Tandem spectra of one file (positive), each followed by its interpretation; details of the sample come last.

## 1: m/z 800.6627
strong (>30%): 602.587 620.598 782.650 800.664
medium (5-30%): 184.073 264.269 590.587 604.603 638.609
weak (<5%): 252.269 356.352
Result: The ion is C46H90NO9+. Likely class: Fatty Acyls. Confidence 1.00. RT 463 s.
Peaks: 800.664 C46H90NO9+ (precursor); 782.650 C46H88NO8+ (H2O lost); 638.609 C40H80NO4+ (C6H10O5 lost); 620.598 C40H78NO3+ (C6H12O6 lost); 604.603 C40H78NO2+ (C6H12O7 lost); 602.587 C40H76NO2+ (C6H14O7 lost); 590.587 C39H76NO2+; 264.269 C18H34N+

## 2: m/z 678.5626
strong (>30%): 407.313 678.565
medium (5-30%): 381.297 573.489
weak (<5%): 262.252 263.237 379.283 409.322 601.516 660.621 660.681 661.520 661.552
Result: The ion is C41H76NO6+. Confidence 0.99. RT 490 s.
Peaks: 678.565 C41H76NO6+ (precursor); 407.313 C25H43O4+; 381.297 C23H41O4+; 379.283 C23H39O4+; 263.237 C18H31O+

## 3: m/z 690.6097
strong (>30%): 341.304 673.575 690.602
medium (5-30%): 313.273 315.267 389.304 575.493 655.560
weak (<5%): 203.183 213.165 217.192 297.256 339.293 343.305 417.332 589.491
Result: Ion C43H80NO5+, likely [M+NH4]+ of C43H76O5; structure open. Likely class: Glycerolipids. Confidence 0.98. RT 502 s.
Peaks: 690.602 C43H80NO5+ (precursor); 673.575 C43H77O5+ (NH3 lost); 575.493 C36H65NO4+•; 389.304 C25H41O3+; 341.304 C21H41O3+; 315.267 C22H35O+; 313.273 C19H37O3+; 297.256 C22H33+

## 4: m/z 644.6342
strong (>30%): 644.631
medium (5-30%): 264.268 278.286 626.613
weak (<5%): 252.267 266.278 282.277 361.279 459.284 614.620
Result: Formula only (level 4): ion C43H82NO2+; adduct uncertain. RT 490 s.
Peaks: 644.631 C43H82NO2+ (precursor); 614.620 C42H80NO+ (CH2O lost); 282.277 C18H36NO+; 264.268 C18H34N+; 252.267 C17H34N+

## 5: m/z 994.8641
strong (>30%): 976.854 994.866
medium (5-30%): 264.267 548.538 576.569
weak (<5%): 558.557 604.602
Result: Ion C60H116NO9+, likely [M+H]+ of C60H115NO9; structure open. Confidence 0.91. RT 579 s.
Peaks: 994.866 C60H116NO9+ (precursor); 976.854 C60H114NO8+ (H2O lost); 576.569 C38H74NO2+; 548.538 C36H70NO2+; 264.267 C18H34N+
Structure candidates for C60H115NO9 [M+H]+, most likely first: CCCCCCCCCCCCCC=CC(O)C(COC1OC(CO)C(O)C(O)C1OC(=O)CCCCCCCCCCCCCCC)NC(=O)CCCCCCCCCCCCCCCCCCC (in silico) (17%); CCCCCCCCCCCCCC=CC(O)C(COC1OC(COC(=O)CCCCCCCCCCCCCCC)C(O)C(O)C1O)NC(=O)CCCCCCCCCCCCCCCCCCC (in silico) (4%); other (79%)

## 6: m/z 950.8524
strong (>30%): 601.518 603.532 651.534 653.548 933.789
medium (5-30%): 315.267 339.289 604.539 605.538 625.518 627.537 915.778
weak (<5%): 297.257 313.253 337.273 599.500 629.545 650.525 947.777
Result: Unknown. RT 622 s.

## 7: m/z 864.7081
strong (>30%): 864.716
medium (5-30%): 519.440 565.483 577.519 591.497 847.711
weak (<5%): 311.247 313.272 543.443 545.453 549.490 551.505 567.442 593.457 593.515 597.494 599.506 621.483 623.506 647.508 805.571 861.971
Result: Level 3: TG 52:8 | C55H90O6 | [M+NH4]+. RT 574 s.
Peaks: 864.716 C55H94NO6+ (precursor); 623.506 C41H67O4+; 621.483 C41H65O4+; 593.457 C39H61O4+; 591.497 C37H67O5+; 577.519 C37H69O4+; 567.442 C37H59O4+; 565.483 C35H65O5+; 519.440 C33H59O4+

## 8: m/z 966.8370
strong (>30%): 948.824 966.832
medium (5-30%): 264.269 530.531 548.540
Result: Ion C58H112NO9+, likely [M+H]+ of C58H111NO9; structure open. Confidence 0.97. RT 560 s.
Peaks: 966.832 C58H112NO9+ (precursor); 948.824 C58H110NO8+ (H2O lost); 548.540 C36H70NO2+; 264.269 C18H34N+
Structure candidates for C58H111NO9 [M+H]+, most likely first: CCCCCCCCCCCCCC=CC(O)C(COC1OC(CO)C(O)C(O)C1OC(=O)CCCCCCCCCCCCCCC)NC(=O)CCCCCCCCCCCCCCCCC (in silico) (17%); CCCCCCCCCCCCCC=CC(O)C(COC1OC(COC(=O)CCCCCCCCCCCCCCC)C(O)C(O)C1O)NC(=O)CCCCCCCCCCCCCCCCC (in silico) (3%); other (80%)

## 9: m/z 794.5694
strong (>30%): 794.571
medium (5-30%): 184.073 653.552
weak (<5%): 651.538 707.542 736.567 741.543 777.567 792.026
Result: The ion is C45H81NO8P+. Likely class: Glycerophospholipids. Confidence 0.95. RT 373 s.
Peaks: 794.571 C45H81NO8P+ (precursor); 741.543 C42H78O8P+ (C3H3N lost); 653.552 C43H73O4+ (C2H8NO4P lost); 651.538 C43H71O4+ (C2H10NO4P lost); 184.073 C5H15NO4P+

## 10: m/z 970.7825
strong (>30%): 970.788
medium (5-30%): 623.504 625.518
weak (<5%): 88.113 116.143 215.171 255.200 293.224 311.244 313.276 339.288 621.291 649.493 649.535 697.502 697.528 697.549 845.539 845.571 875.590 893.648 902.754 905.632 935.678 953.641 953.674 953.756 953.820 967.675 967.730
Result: Ion C63H104NO6+, likely [M+NH4]+ of C63H100O6; structure open. Likely class: Glycerolipids. Confidence 0.94. RT 610 s.
Peaks: 970.788 C63H104NO6+ (precursor); 953.756 C63H101O6+ (NH3 lost); 902.754 C59H100NO5+ (C4H4O lost); 697.528 C43H71NO6+•; 625.518 C41H69O4+; 623.504 C41H67O4+; 339.288 C21H39O3+; 313.276 C22H35N+•

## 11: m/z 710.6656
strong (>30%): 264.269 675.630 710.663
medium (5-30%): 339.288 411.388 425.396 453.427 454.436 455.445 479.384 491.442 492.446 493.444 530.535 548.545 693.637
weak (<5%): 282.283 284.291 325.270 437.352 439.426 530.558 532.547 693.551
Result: The ion is C44H88NO5+. Likely class: Glycerolipids. Confidence 1.00. RT 573 s.
Peaks: 710.663 C44H88NO5+ (precursor); 693.637 C44H85O5+ (NH3 lost); 675.630 C44H83O4+ (H2O + NH3 lost); 532.547 C36H70NO+ (C8H18O4 lost); 455.445 C29H59O3+; 453.427 C29H57O3+; 425.396 C27H53O3+; 339.288 C21H39O3+; 264.269 C18H34N+

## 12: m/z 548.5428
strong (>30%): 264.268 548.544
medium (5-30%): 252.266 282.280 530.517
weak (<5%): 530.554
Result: ceramide; Cer 18:1;O2/18:0; C36H71NO3; [M+H-H2O]+. RT 449 s.
Peaks: 548.544 C36H70NO2+ (precursor); 282.280 C18H36NO+; 264.268 C18H34N+

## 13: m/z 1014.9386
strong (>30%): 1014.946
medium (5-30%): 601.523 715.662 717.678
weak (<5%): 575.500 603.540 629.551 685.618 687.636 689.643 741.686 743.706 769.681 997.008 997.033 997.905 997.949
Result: The ion is C65H124NO6+. Likely class: Glycerolipids. Confidence 0.99. RT 698 s.
Peaks: 1014.946 C65H124NO6+ (precursor); 743.706 C46H95O6+; 717.678 C47H89O4+; 715.662 C47H87O4+; 689.643 C45H85O4+; 629.551 C41H73O4+; 575.500 C37H67O4+

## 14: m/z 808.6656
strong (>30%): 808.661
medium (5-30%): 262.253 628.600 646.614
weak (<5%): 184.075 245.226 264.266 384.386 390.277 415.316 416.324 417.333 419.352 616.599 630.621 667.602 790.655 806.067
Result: The ion is C48H90NO8+. Likely class: Sphingolipids. Confidence 0.95. RT 478 s.
Peaks: 808.661 C48H90NO8+ (precursor); 790.655 C48H88NO7+ (H2O lost); 667.602 C45H79O3+ (C3H11NO5 lost); 646.614 C42H80NO3+ (C6H10O5 lost); 630.621 C42H80NO2+ (C6H10O6 lost); 628.600 C42H78NO2+ (C6H12O6 lost); 616.599 C41H78NO2+ (C7H12O6 lost); 419.352 C27H47O3+; 417.333 C27H45O3+; 390.277 C27H36NO+; 262.253 C18H32N+; 245.226 C18H29+

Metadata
Sample origin: Mus musculus
Time: 24 weeks of age
Material: sciatic nerve
Strain: C57BL/6
Treatment: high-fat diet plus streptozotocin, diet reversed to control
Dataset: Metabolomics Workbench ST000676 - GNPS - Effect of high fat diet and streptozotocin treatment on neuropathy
